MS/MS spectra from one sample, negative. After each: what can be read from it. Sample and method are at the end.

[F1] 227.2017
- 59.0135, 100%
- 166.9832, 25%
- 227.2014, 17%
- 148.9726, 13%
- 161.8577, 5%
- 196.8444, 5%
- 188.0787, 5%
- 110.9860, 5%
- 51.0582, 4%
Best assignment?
Ion C14H27O2-, likely [M-H]- of C14H28O2; structure open. Class: Fatty Acyls. Confidence 0.93. It comes off at 18.5 min. Collision energy 35.
Possible structures for C14H28O2 [M-H]- (probability): Dodecyl acetate, CCCCCCCCCCCCOC(C)=O 0.11 | Myristic acid, CCCCCCCCCCCCCC(=O)O 0.10 | something else 0.79
Peaks: m/z 59.0135 C2H3O2- loss of C12H24 | m/z 227.2014 C14H27O2- (precursor)

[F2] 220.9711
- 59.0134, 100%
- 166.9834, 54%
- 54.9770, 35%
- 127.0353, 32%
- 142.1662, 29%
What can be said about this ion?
Unknown. It comes off at 17.9 min. Collision energy 35.

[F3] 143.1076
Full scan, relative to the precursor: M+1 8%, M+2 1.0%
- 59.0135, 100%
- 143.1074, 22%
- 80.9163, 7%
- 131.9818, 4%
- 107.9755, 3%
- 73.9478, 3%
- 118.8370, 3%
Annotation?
Ion C8H15O2-, likely [M-H]- of C8H16O2; structure open. Confidence 0.95. It comes off at 18.7 min. Collision energy 35.
Possible structures for C8H16O2 [M-H]- (probability): Hexyl acetate, CCCCCCOC(C)=O 0.25 | something else 0.75
Peaks: m/z 59.0135 C2H3O2- loss of C6H12 | m/z 143.1074 C8H15O2- (precursor)

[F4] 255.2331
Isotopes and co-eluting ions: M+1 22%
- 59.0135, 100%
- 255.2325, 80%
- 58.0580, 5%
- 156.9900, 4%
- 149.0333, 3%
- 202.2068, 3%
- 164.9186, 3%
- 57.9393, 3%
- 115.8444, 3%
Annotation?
Ion C16H31O2-, likely [M-H]- of C16H32O2; structure open. Confidence 0.90. It comes off at 17.8 min. Collision energy 35.
Possible structures for C16H32O2 [M-H]- (probability): Tetradecyl acetate, CCCCCCCCCCCCCCOC(C)=O 0.16 | tetradecan-2-yl acetate, CCCCCCCCCCCCC(C)OC(C)=O 0.03 | something else 0.81
Peaks: m/z 59.0135 C2H3O2- loss of C14H28 | m/z 255.2325 C16H31O2- (precursor)

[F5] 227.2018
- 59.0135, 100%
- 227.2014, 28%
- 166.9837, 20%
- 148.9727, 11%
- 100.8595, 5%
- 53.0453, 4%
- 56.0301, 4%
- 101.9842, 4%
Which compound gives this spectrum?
Ion C14H27O2-, likely [M-H]- of C14H28O2; structure open. Confidence 0.94. It comes off at 18.0 min. Collision energy 35.
Possible structures for C14H28O2 [M-H]- (probability): Dodecyl acetate, CCCCCCCCCCCCOC(C)=O 0.11 | Myristic acid, CCCCCCCCCCCCCC(=O)O 0.10 | something else 0.79
Peaks: m/z 59.0135 C2H3O2- loss of C12H24 | m/z 227.2014 C14H27O2- (precursor)

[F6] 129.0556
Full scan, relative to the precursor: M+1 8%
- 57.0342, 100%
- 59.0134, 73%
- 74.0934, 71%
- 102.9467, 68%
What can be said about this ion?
The ion is C6H9O3-. Confidence 1.00. It comes off at 18.4 min. Collision energy 35.
Peaks: m/z 57.0342 C3H5O- loss of C3H4O2 | m/z 59.0134 C2H3O2- loss of C4H6O

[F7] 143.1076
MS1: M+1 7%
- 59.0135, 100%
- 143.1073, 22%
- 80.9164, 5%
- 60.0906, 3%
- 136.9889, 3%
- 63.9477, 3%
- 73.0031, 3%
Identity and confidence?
Ion C8H15O2-, likely [M-H]- of C8H16O2; structure open. Confidence 0.95. It comes off at 18.3 min. Collision energy 35.
Possible structures for C8H16O2 [M-H]- (probability): Hexyl acetate, CCCCCCOC(C)=O 0.25 | something else 0.75
Peaks: m/z 59.0135 C2H3O2- loss of C6H12 | m/z 143.1073 C8H15O2- (precursor)

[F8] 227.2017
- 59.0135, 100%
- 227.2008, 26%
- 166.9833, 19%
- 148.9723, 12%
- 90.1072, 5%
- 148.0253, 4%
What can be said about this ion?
Ion C14H27O2-, likely [M-H]- of C14H28O2; structure open. Confidence 0.94. It comes off at 18.6 min. Collision energy 35.
Possible structures for C14H28O2 [M-H]- (probability): Dodecyl acetate, CCCCCCCCCCCCOC(C)=O 0.11 | Myristic acid, CCCCCCCCCCCCCC(=O)O 0.10 | something else 0.79
Peaks: m/z 59.0135 C2H3O2- loss of C12H24 | m/z 227.2008 C14H27O2- (precursor)

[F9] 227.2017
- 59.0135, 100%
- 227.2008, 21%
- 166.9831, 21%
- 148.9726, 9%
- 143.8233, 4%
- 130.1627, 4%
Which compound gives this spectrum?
Ion C14H27O2-, likely [M-H]- of C14H28O2; structure open. Confidence 0.94. It comes off at 18.3 min. Collision energy 35.
Possible structures for C14H28O2 [M-H]- (probability): Dodecyl acetate, CCCCCCCCCCCCOC(C)=O 0.11 | Myristic acid, CCCCCCCCCCCCCC(=O)O 0.10 | something else 0.79
Peaks: m/z 59.0135 C2H3O2- loss of C12H24 | m/z 227.2008 C14H27O2- (precursor)

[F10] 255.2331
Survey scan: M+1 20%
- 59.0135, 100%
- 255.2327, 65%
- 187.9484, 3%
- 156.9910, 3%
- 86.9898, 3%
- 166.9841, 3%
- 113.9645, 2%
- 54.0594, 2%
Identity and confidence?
Ion C16H31O2-, likely [M-H]- of C16H32O2; structure open. Confidence 0.95. It comes off at 17.9 min. Collision energy 35.
Possible structures for C16H32O2 [M-H]- (probability): Tetradecyl acetate, CCCCCCCCCCCCCCOC(C)=O 0.15 | tetradecan-2-yl acetate, CCCCCCCCCCCCC(C)OC(C)=O 0.04 | something else 0.81
Peaks: m/z 59.0135 C2H3O2- loss of C14H28 | m/z 255.2327 C16H31O2- (precursor)

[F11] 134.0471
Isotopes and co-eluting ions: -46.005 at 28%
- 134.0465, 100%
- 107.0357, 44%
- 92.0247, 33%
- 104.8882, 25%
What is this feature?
The ion is C5H4N5-. Confidence 1.00. It comes off at 17.8 min. Collision energy 35.
Peaks: m/z 92.0247 C4H2N3- loss of CH2N2 | m/z 107.0357 C4H3N4- loss of HCN | m/z 134.0465 C5H4N5- (precursor)

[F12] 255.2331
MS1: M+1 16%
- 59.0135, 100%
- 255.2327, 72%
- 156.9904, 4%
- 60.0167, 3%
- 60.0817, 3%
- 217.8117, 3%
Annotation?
Ion C16H31O2-, likely [M-H]- of C16H32O2; structure open. Confidence 0.94. It comes off at 18.1 min. Collision energy 35.
Possible structures for C16H32O2 [M-H]- (probability): Palmitic acid, CCCCCCCCCCCCCCCC(=O)O 0.30 | Tetradecyl acetate, CCCCCCCCCCCCCCOC(C)=O 0.07 | something else 0.63
Peaks: m/z 59.0135 C2H3O2- loss of C14H28 | m/z 255.2327 C16H31O2- (precursor)

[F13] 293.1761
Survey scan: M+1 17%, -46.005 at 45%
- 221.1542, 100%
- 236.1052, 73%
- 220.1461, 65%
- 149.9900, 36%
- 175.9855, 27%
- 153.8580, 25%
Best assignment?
The ion is C17H25O4-. Confidence 1.00. It comes off at 18.4 min. Collision energy 35.
Peaks: m/z 220.1461 C14H20O2-• | m/z 221.1542 C14H21O2- loss of C3H4O2 | m/z 236.1052 C13H16O4-•

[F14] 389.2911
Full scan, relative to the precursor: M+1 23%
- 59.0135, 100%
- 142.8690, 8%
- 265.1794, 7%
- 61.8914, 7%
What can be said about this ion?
The ion is C21H41O6-. Confidence 0.98. It comes off at 18.0 min. Collision energy 35.
Peaks: m/z 59.0135 C2H3O2-

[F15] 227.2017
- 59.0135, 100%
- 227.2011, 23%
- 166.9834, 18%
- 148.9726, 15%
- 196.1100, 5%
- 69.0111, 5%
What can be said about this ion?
Ion C14H27O2-, likely [M-H]- of C14H28O2; structure open. Confidence 0.94. It comes off at 18.2 min. Collision energy 35.
Possible structures for C14H28O2 [M-H]- (probability): Dodecyl acetate, CCCCCCCCCCCCOC(C)=O 0.11 | Myristic acid, CCCCCCCCCCCCCC(=O)O 0.10 | something else 0.79
Peaks: m/z 59.0135 C2H3O2- loss of C12H24 | m/z 227.2011 C14H27O2- (precursor)

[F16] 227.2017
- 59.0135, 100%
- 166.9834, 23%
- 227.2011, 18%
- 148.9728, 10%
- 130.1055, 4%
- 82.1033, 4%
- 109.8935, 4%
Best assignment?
Ion C14H27O2-, likely [M-H]- of C14H28O2; structure open. Confidence 0.94. It comes off at 18.4 min. Collision energy 35.
Possible structures for C14H28O2 [M-H]- (probability): Dodecyl acetate, CCCCCCCCCCCCOC(C)=O 0.11 | Myristic acid, CCCCCCCCCCCCCC(=O)O 0.10 | something else 0.79
Peaks: m/z 59.0135 C2H3O2- loss of C12H24 | m/z 227.2011 C14H27O2- (precursor)

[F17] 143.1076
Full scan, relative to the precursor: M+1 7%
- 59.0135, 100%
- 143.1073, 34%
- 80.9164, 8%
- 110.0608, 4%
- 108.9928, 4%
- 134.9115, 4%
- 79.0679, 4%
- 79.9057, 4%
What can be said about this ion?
Ion C8H15O2-, likely [M-H]- of C8H16O2; structure open. Confidence 0.95. It comes off at 18.2 min. Collision energy 35.
Possible structures for C8H16O2 [M-H]- (probability): Hexyl acetate, CCCCCCOC(C)=O 0.15 | something else 0.85
Peaks: m/z 59.0135 C2H3O2- loss of C6H12 | m/z 143.1073 C8H15O2- (precursor)

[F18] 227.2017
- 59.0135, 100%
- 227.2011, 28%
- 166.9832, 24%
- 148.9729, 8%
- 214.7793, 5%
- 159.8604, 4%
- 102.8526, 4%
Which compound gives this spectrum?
Ion C14H27O2-, likely [M-H]- of C14H28O2; structure open. Confidence 0.94. It comes off at 18.6 min. Collision energy 35.
Possible structures for C14H28O2 [M-H]- (probability): Dodecyl acetate, CCCCCCCCCCCCOC(C)=O 0.11 | Myristic acid, CCCCCCCCCCCCCC(=O)O 0.10 | something else 0.79
Peaks: m/z 59.0135 C2H3O2- loss of C12H24 | m/z 227.2011 C14H27O2- (precursor)

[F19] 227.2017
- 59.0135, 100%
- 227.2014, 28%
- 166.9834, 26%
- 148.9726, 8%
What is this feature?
Ion C14H27O2-, likely [M-H]- of C14H28O2; structure open. Confidence 0.94. It comes off at 17.9 min. Collision energy 35.
Possible structures for C14H28O2 [M-H]- (probability): Dodecyl acetate, CCCCCCCCCCCCOC(C)=O 0.11 | Myristic acid, CCCCCCCCCCCCCC(=O)O 0.10 | something else 0.79
Peaks: m/z 59.0135 C2H3O2- loss of C12H24 | m/z 227.2014 C14H27O2- (precursor)

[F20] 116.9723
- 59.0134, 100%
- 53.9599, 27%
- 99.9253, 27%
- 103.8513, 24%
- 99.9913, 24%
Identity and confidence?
Unassigned. It comes off at 18.4 min. Collision energy 35.

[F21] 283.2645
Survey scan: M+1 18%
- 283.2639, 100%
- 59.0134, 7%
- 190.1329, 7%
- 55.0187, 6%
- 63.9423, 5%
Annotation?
The ion is C18H35O2-. Confidence 0.93. It comes off at 18.4 min. Collision energy 35.
Possible structures for C18H36O2 [M-H]- (probability): Palmityl acetate, CCCCCCCCCCCCCCCCOC(C)=O 0.25 | something else 0.75
Peaks: m/z 55.0187 C3H3O- | m/z 59.0134 C2H3O2- | m/z 283.2639 C18H35O2- (precursor)

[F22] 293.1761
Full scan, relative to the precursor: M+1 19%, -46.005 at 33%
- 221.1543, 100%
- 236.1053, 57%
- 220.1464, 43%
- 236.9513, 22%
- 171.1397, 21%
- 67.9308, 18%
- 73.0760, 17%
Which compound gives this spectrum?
The ion is C17H25O4-. Confidence 1.00. It comes off at 18.2 min. Collision energy 35.
Peaks: m/z 220.1464 C14H20O2-• | m/z 221.1543 C14H21O2- loss of C3H4O2 | m/z 236.1053 C13H16O4-•

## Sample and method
Sample origin: Vibrio cholerae
Acquired on: Thermo Fusion Orbitrap
Strain: N16961 background
Method: hilic neg
Material: bacterial cells
Study: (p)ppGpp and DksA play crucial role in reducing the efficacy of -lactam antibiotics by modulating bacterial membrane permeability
